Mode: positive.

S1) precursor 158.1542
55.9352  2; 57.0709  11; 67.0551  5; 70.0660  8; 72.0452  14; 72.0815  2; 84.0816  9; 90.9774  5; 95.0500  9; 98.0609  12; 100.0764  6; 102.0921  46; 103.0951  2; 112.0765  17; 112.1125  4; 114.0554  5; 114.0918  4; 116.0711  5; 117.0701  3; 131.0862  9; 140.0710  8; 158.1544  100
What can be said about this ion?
Ion formula C9H20NO+; adduct and structure open. Confidence 0.96. Observed at 17.1 min.
Fragment ions: 57.0709 C4H9+; 67.0551 C5H7+; 70.0660 C4H8N+; 72.0452 C3H6NO+; 72.0815 C4H10N+; 84.0816 C5H10N+; 100.0764 C5H10NO+; 102.0921 C5H12NO+; 112.1125 C7H14N+; 114.0918 C6H12NO+; 158.1544 precursor

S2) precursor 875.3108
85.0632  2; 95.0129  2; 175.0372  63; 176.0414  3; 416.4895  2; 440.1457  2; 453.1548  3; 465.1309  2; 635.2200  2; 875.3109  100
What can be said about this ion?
Unknown. Observed at 17.1 min.

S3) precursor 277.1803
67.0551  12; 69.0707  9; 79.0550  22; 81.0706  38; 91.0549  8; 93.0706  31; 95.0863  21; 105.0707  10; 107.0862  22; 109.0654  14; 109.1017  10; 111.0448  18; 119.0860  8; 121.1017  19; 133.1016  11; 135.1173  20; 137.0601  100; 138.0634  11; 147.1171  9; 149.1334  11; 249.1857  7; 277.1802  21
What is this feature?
Ion formula C17H25O3+; adduct and structure open. Confidence 1.00. Observed at 17.1 min.
Ranked candidates for C17H24O3 [M+H]+: shogaol, CCCCCC=CC(=O)CCc1ccc(O)c(OC)c1 0.31; something else 0.69
Fragment ions: 67.0551 C5H7+; 69.0707 C5H9+; 79.0550 C6H7+; 81.0706 C6H9+; 91.0549 C7H7+; 93.0706 C7H9+; 95.0863 C7H11+; 105.0707 C8H9+; 107.0862 C8H11+; 109.0654 C7H9O+; 109.1017 C8H13+; 111.0448 C6H7O2+; 119.0860 C9H11+; 121.1017 C9H13+; 133.1016 C10H13+; 135.1173 C10H15+; 137.0601 C8H9O2+; 147.1171 C11H15+; 149.1334 C11H17+; 249.1857 C16H25O2+; 277.1802 precursor

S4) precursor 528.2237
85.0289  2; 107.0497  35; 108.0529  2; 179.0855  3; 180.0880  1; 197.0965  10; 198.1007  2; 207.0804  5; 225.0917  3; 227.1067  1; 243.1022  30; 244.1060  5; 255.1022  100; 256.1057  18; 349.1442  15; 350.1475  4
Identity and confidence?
Ion C28H34NO9+, likely [M+NH4]+ of C28H30O9; structure open. Confidence 0.99. Observed at 17.2 min.
Fragment ions: 107.0497 C7H7O+; 197.0965 C14H13O+; 243.1022 C15H15O3+; 255.1022 C16H15O3+

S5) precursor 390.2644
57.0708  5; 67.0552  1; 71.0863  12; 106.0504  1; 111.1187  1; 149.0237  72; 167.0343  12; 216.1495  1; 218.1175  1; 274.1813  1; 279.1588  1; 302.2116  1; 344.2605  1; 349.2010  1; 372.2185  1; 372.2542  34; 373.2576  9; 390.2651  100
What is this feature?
Ion formula C23H36NO4+; adduct and structure open. Confidence 1.00. Observed at 17.2 min.
Fragment ions: 57.0708 C4H9+; 71.0863 C5H11+; 149.0237 C8H5O3+; 167.0343 C8H7O4+; 390.2651 precursor

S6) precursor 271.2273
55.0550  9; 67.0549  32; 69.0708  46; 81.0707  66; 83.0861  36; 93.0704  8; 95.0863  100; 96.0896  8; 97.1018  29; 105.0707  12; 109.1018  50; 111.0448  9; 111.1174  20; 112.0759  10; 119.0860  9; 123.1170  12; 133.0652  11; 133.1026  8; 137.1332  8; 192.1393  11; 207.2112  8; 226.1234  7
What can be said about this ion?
Ion formula C16H31O3+; adduct and structure open. Confidence 0.99. Observed at 17.2 min.
Fragment ions: 55.0550 C4H7+; 67.0549 C5H7+; 69.0708 C5H9+; 81.0707 C6H9+; 83.0861 C6H11+; 93.0704 C7H9+; 95.0863 C7H11+; 97.1018 C7H13+; 105.0707 C8H9+; 109.1018 C8H13+; 111.0448 C6H7O2+; 111.1174 C8H15+; 119.0860 C9H11+; 123.1170 C9H15+; 133.1026 C10H13+; 137.1332 C10H17+; 207.2112 C15H27+

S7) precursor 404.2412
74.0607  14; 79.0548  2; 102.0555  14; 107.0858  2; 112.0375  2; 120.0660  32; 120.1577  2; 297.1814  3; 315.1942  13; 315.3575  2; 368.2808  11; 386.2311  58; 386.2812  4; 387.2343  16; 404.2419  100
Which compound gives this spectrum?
Ion C21H35NNaO5+, likely [M+Na]+ of C21H35NO5; structure open. Confidence 0.99. Observed at 17.2 min.
Fragment ions: 74.0607 C3H8NO+; 79.0548 C6H7+; 102.0555 C4H8NO2+; 120.0660 C4H10NO3+; 315.1942 C18H28NaO3+; 386.2311 C21H33NNaO4+; 404.2419 precursor

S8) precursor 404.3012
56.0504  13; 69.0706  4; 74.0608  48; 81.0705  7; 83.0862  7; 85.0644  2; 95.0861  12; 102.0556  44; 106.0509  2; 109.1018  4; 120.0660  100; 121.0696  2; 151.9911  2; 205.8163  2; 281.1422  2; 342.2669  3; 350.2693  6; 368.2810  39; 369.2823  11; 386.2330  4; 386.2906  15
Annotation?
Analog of 3-hydroxyhexadecanoyl threonine (CCCCCCCCCCCCCC(O)CC(=O)NC(C(=O)O)C(C)O); mass difference +30.0106, +CH2O. (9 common, 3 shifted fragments) Formula C21H41NO6, [M+H]+. The link is tentative. Observed at 17.2 min.
Fragment ions: 56.0504 C3H6N+; 69.0706 C5H9+; 74.0608 C3H8NO+; 81.0705 C6H9+; 83.0862 C6H11+; 85.0644 C5H9O+; 95.0861 C7H11+; 102.0556 C4H8NO2+; 109.1018 C8H13+; 120.0660 C4H10NO3+; 368.2810 C21H38NO4+

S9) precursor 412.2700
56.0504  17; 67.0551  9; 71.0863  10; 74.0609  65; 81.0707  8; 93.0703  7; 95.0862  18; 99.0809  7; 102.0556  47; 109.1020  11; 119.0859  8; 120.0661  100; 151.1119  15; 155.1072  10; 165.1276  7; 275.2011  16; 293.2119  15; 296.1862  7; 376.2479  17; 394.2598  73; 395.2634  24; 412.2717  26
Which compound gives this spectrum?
Ion formula C22H38NO6+; adduct and structure open. Confidence 0.98. Observed at 17.3 min.
Fragment ions: 56.0504 C3H6N+; 67.0551 C5H7+; 71.0863 C5H11+; 74.0609 C3H8NO+; 81.0707 C6H9+; 93.0703 C7H9+; 95.0862 C7H11+; 99.0809 C6H11O+; 102.0556 C4H8NO2+; 109.1020 C8H13+; 119.0859 C9H11+; 120.0661 C4H10NO3+; 151.1119 C10H15O+; 155.1072 C9H15O2+; 165.1276 C11H17O+; 275.2011 C18H27O2+; 293.2119 C18H29O3+; 394.2598 C22H36NO5+; 412.2717 precursor

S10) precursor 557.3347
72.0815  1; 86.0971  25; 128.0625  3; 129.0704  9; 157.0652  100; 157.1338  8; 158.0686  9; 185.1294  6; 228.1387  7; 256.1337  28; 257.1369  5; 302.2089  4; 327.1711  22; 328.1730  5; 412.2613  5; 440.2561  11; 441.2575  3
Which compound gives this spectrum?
Ion C30H45N4O6+, likely [M+H]+ of C30H44N4O6; structure open. Class: Carboxylic acids and derivatives. Confidence 0.95. Observed at 17.3 min.
Ranked candidates for C30H44N4O6 [M+H]+: Turnagainolide B, CCC(C)C1NC(=O)C(C)NC(=O)C(C(C)C)NC(=O)CC(C=Cc2ccccc2)OC(=O)C(C(C)C)NC1=O 0.30; CCC(C)C(NC(=O)C(C)NC(=O)C(NC(=O)C=CC=Cc1ccccc1)C(C)C)C(=O)NC(C(=O)O)C(C)C (in silico) 0.08; something else 0.62
Fragment ions: 86.0971 C5H12N+; 129.0704 C10H9+; 157.0652 C11H9O+; 157.1338 C8H17N2O+; 185.1294 C9H17N2O2+; 228.1387 C15H18NO+; 412.2613 C24H34N3O3+; 440.2561 C25H34N3O4+

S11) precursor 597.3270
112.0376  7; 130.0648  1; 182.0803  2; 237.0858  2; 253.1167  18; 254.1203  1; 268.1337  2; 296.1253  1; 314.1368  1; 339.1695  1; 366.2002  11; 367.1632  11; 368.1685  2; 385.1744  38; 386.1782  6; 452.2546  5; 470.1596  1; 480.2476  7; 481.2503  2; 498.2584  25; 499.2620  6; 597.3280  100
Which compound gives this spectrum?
Ion C30H46N4NaO7+, likely [M+Na]+ of C30H46N4O7; structure open. Confidence 0.98. Observed at 17.3 min.
Fragment ions: 112.0376 C3H7NNaO2+; 237.0858 C9H14N2NaO4+; 253.1167 C10H18N2NaO4+; 366.2002 C27H26O+•; 367.1632 C16H23N4O6+; 452.2546 C24H35N3NaO4+; 597.3280 precursor

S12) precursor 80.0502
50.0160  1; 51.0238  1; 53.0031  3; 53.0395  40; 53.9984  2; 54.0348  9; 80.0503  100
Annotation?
No annotation. Observed at 17.3 min.

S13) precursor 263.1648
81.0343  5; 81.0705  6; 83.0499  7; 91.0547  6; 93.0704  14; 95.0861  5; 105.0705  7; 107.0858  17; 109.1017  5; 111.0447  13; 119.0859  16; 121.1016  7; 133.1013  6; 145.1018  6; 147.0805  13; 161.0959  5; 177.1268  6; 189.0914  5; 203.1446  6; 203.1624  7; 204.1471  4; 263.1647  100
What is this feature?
Ion formula C16H23O3+; adduct and structure open. Confidence 1.00. Observed at 17.3 min.
Fragment ions: 81.0343 C5H5O+; 81.0705 C6H9+; 83.0499 C5H7O+; 91.0547 C7H7+; 93.0704 C7H9+; 95.0861 C7H11+; 105.0705 C8H9+; 107.0858 C8H11+; 109.1017 C8H13+; 111.0447 C6H7O2+; 119.0859 C9H11+; 121.1016 C9H13+; 133.1013 C10H13+; 145.1018 C11H13+; 147.0805 C10H11O+; 189.0914 C12H13O2+; 203.1446 C14H19O+; 263.1647 precursor

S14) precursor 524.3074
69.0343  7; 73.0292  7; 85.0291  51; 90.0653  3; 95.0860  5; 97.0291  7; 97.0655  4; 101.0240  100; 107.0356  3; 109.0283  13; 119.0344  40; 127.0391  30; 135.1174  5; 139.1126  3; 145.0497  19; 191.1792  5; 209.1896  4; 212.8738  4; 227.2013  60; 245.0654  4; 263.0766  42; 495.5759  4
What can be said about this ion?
Ion C24H46NO11+, likely [M+NH4]+ of C24H42O11; structure open. Confidence 0.98. Observed at 17.4 min.
Fragment ions: 69.0343 C4H5O+; 73.0292 C3H5O2+; 85.0291 C4H5O2+; 95.0860 C7H11+; 97.0291 C5H5O2+; 101.0240 C4H5O3+; 109.0283 C6H5O2+; 119.0344 C4H7O4+; 127.0391 C6H7O3+; 135.1174 C10H15+; 145.0497 C6H9O4+; 227.2013 C14H27O2+; 263.0766 C10H15O8+

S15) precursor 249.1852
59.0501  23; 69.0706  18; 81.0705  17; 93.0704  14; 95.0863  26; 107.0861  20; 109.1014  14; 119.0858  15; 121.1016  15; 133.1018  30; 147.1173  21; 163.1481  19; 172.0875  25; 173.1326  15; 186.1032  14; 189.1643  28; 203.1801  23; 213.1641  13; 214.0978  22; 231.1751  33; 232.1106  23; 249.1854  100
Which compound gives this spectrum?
Ion formula C16H25O2+; adduct and structure open. Confidence 0.99. Observed at 17.4 min.
Fragment ions: 59.0501 C3H7O+; 69.0706 C5H9+; 81.0705 C6H9+; 93.0704 C7H9+; 95.0863 C7H11+; 107.0861 C8H11+; 109.1014 C8H13+; 119.0858 C9H11+; 121.1016 C9H13+; 133.1018 C10H13+; 147.1173 C11H15+; 163.1481 C12H19+; 173.1326 C13H17+; 189.1643 C14H21+; 203.1801 C15H23+; 213.1641 C16H21+; 231.1751 C16H23O+; 249.1854 precursor

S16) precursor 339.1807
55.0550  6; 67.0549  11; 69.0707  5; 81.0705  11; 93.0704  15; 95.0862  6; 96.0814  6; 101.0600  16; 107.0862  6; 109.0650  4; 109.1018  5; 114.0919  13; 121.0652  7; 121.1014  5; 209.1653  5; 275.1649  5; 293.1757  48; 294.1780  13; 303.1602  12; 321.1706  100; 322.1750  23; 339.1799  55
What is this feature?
No confident match or formula. Observed at 17.4 min.

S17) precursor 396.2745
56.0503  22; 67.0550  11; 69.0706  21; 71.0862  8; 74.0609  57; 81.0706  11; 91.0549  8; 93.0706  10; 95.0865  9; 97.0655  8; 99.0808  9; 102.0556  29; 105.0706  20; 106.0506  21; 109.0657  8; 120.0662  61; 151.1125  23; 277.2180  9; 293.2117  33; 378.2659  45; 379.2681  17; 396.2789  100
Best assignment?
Ion C22H38NO5+, likely [M+H]+ of C22H37NO5; structure open. Confidence 0.88. Observed at 17.4 min.
Fragment ions: 56.0503 C3H6N+; 67.0550 C5H7+; 69.0706 C5H9+; 71.0862 C5H11+; 74.0609 C3H8NO+; 81.0706 C6H9+; 91.0549 C7H7+; 93.0706 C7H9+; 95.0865 C7H11+; 97.0655 C6H9O+; 99.0808 C6H11O+; 102.0556 C4H8NO2+; 105.0706 C8H9+; 106.0506 C3H8NO3+; 109.0657 C7H9O+; 120.0662 C4H10NO3+; 151.1125 C10H15O+; 277.2180 C18H29O2+; 378.2659 C22H36NO4+; 396.2789 precursor

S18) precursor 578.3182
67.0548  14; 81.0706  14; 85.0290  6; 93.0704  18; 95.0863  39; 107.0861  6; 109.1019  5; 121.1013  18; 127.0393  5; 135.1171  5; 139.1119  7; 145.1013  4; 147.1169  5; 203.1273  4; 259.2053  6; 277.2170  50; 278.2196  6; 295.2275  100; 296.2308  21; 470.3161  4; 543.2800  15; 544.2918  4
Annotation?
Ion C27H48NO12+, likely [M+NH4]+ of C27H44O12; structure open. Confidence 0.93. Observed at 17.5 min.
Fragment ions: 67.0548 C5H7+; 81.0706 C6H9+; 85.0290 C4H5O2+; 93.0704 C7H9+; 95.0863 C7H11+; 107.0861 C8H11+; 109.1019 C8H13+; 121.1013 C9H13+; 127.0393 C6H7O3+; 135.1171 C10H15+; 139.1119 C9H15O+; 147.1169 C11H15+; 277.2170 C18H29O2+; 295.2275 C18H31O3+

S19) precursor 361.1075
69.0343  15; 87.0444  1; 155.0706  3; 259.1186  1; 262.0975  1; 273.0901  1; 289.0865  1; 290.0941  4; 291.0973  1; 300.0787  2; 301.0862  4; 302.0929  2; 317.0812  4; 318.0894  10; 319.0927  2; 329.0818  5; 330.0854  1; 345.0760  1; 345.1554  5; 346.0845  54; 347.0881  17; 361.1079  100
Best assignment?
Ion formula C22H17O5+; adduct and structure open. Confidence 0.98. Observed at 17.5 min.
Ranked candidates for C22H16O5 [M+H]+: latinone, COC1=CC(=O)c2cc(-c3ccccc3)c3cc(O)c(OC)cc3c2C1=O 0.12; COc1ccc(C=C2c3cccc(O)c3C(=O)c3c(O)cccc32)cc1O 0.04; something else 0.84
Fragment ions: 69.0343 C4H5O+; 318.0894 C20H14O4+•; 329.0818 C21H13O4+; 346.0845 C21H14O5+•; 361.1079 precursor

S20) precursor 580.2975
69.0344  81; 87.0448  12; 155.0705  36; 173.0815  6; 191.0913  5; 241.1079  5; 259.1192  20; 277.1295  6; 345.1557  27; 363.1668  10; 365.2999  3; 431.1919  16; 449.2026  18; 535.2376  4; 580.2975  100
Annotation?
Ion C26H46NO13+, likely [M+NH4]+ of C26H42O13; structure open. Confidence 0.92. Observed at 17.5 min.
Ranked candidates for C26H42O13 [M+NH4]+: CCOC(=O)CC(C)OC(=O)CC(C)OC(=O)CC(C)OC(=O)CC(C)OC(=O)CC(C)OC(=O)CC(C)O (in silico) 0.22; something else 0.78
Fragment ions: 69.0344 C4H5O+; 87.0448 C4H7O2+; 155.0705 C8H11O3+; 173.0815 C8H13O4+; 241.1079 C12H17O5+; 259.1192 C12H19O6+; 277.1295 C12H21O7+; 345.1557 C16H25O8+; 363.1668 C16H27O9+; 580.2975 precursor

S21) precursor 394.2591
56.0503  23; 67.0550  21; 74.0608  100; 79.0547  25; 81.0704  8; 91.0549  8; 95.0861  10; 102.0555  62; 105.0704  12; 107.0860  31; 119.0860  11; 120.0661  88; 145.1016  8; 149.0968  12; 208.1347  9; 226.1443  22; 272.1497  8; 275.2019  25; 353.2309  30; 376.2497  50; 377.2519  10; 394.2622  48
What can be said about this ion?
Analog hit: FA 18:3 amide of threonine | [M+H]+ | delta +13.9793 | +O -H2. (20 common, 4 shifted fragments) So [M+H]+ of C22H35NO5. The formula is firmer than the structure. Observed at 17.6 min.
Fragment ions: 56.0503 C3H6N+; 67.0550 C5H7+; 74.0608 C3H8NO+; 79.0547 C6H7+; 81.0704 C6H9+; 91.0549 C7H7+; 95.0861 C7H11+; 102.0555 C4H8NO2+; 105.0704 C8H9+; 107.0860 C8H11+; 119.0860 C9H11+; 120.0661 C4H10NO3+; 145.1016 C11H13+; 149.0968 C10H13O+; 275.2019 C18H27O2+; 376.2497 C22H34NO4+; 394.2622 precursor

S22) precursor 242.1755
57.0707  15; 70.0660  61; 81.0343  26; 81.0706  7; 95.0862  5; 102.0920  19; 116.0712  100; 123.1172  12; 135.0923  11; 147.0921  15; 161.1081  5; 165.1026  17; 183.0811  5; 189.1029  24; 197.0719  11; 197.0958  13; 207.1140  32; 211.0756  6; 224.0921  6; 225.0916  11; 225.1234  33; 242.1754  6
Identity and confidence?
Ion C13H24NO3+, likely [M+H]+ of C13H23NO3; structure open. Class: Carboxylic acids and derivatives. Confidence 0.97. Observed at 17.6 min.
Ranked candidates for C13H23NO3 [M+H]+: 1-octanoylpyrrolidine-2-carboxylic acid, CCCCCCCC(=O)N1CCCC1C(=O)O 0.10; something else 0.90
Fragment ions: 57.0707 C4H9+; 70.0660 C4H8N+; 81.0343 C5H5O+; 81.0706 C6H9+; 95.0862 C7H11+; 102.0920 C5H12NO+; 116.0712 C5H10NO2+; 123.1172 C9H15+; 242.1754 precursor

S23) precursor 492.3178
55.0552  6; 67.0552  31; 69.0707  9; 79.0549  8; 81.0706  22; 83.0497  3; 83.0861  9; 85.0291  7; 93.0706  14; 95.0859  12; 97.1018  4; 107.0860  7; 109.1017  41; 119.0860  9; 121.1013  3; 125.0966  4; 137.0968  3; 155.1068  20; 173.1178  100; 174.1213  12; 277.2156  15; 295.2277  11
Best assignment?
Ion C24H46NO9+, likely [M+NH4]+ of C24H42O9; structure open. Class: Fatty Acyls. Confidence 0.97. Observed at 17.6 min.
Fragment ions: 55.0552 C4H7+; 67.0552 C5H7+; 69.0707 C5H9+; 79.0549 C6H7+; 81.0706 C6H9+; 83.0861 C6H11+; 85.0291 C4H5O2+; 93.0706 C7H9+; 95.0859 C7H11+; 107.0860 C8H11+; 109.1017 C8H13+; 119.0860 C9H11+; 155.1068 C9H15O2+; 173.1178 C9H17O3+; 295.2277 C18H31O3+

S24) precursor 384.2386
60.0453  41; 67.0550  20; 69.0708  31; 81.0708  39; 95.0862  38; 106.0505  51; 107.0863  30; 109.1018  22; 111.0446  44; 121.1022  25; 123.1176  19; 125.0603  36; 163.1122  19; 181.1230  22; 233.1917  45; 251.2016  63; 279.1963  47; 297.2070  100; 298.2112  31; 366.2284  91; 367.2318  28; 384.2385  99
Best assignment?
Ion formula C20H34NO6+; adduct and structure open. Confidence 0.99. Observed at 17.6 min.
Fragment ions: 60.0453 C2H6NO+; 67.0550 C5H7+; 69.0708 C5H9+; 81.0708 C6H9+; 95.0862 C7H11+; 106.0505 C3H8NO3+; 107.0863 C8H11+; 109.1018 C8H13+; 111.0446 C6H7O2+; 121.1022 C9H13+; 123.1176 C9H15+; 125.0603 C7H9O2+; 163.1122 C11H15O+; 181.1230 C11H17O2+; 233.1917 C16H25O+; 251.2016 C16H27O2+; 279.1963 C17H27O3+; 297.2070 C17H29O4+; 366.2284 C20H32NO5+; 384.2385 precursor

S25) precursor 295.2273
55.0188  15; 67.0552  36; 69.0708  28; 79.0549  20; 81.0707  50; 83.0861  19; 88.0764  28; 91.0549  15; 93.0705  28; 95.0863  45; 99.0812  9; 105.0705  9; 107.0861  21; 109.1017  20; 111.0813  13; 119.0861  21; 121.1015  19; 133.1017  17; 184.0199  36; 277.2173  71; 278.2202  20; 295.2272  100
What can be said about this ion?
Ion formula C18H31O3+; adduct and structure open. Confidence 1.00. Observed at 17.6 min.
Fragment ions: 55.0188 C3H3O+; 67.0552 C5H7+; 69.0708 C5H9+; 79.0549 C6H7+; 81.0707 C6H9+; 83.0861 C6H11+; 91.0549 C7H7+; 93.0705 C7H9+; 95.0863 C7H11+; 99.0812 C6H11O+; 105.0705 C8H9+; 107.0861 C8H11+; 109.1017 C8H13+; 111.0813 C7H11O+; 119.0861 C9H11+; 121.1015 C9H13+; 133.1017 C10H13+; 277.2173 C18H29O2+; 295.2272 precursor

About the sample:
Organism or sample type: Cyrtopodium glutiniferum
MS platform: Q Exactive Plus
Preparation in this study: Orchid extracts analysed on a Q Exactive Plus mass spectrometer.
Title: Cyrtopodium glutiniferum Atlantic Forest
